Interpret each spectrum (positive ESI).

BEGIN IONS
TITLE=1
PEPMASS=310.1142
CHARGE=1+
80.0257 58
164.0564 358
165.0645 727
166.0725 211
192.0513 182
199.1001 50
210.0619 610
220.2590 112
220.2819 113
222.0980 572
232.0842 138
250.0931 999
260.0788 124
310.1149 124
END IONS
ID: Ion C12H16N5O5+, likely [M+H]+ of C12H15N5O5; structure open. Class: Pteridines and derivatives. It comes off at 3.5 min.
Peaks:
  164.0564: C6H6N5O+
  165.0645: C6H7N5O+•
  166.0725: C6H8N5O+
  192.0513: C7H6N5O2+
  210.0619: C7H8N5O3+
  222.0980: C9H12N5O2+
  232.0842: C10H10N5O2+
  250.0931: C10H12N5O3+
  260.0788: C11H10N5O3+
  310.1149: C12H16N5O5+ precursor

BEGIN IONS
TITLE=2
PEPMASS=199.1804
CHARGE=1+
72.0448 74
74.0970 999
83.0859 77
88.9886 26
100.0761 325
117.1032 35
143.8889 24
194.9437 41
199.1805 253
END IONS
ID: Ion C11H23N2O+, likely [M+H]+ of C11H22N2O; structure open. Class: Organic carbonic acids and derivatives. It comes off at 3.5 min.
Possible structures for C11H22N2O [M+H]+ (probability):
  3-cyclohexyl-1,1-diethylurea, CCN(CC)C(=O)NC1CCCCC1 20%
  other 80%
Peaks:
  72.0448: C3H6NO+
  74.0970: C4H12N+
  83.0859: C6H11+
  100.0761: C5H10NO+
  199.1805: C11H23N2O+ precursor

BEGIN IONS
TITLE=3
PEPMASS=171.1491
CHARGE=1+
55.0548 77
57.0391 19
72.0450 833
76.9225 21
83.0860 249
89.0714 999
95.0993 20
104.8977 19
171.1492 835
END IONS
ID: Ion C9H19N2O+, likely [M+H]+ of C9H18N2O; structure open. It comes off at 3.6 min.
Possible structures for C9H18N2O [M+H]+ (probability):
  3-Cyclohexyl-1,1-dimethylurea, CN(C)C(=O)NC1CCCCC1 28%
  other 72%
Peaks:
  55.0548: C4H7+
  72.0450: C3H6NO+
  83.0860: C6H11+
  89.0714: C3H9N2O+
  171.1492: C9H19N2O+ precursor

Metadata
Organism: Synechococcus elongatus
Mass spectrometer: Q Exactive HF
Preparation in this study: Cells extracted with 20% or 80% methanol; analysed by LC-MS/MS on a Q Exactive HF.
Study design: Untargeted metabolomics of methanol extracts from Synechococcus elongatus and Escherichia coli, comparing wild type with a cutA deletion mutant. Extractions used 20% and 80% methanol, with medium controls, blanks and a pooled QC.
Extract: 80% methanol
Strain: PCC 7942
Genotype: cutA knockout
Title: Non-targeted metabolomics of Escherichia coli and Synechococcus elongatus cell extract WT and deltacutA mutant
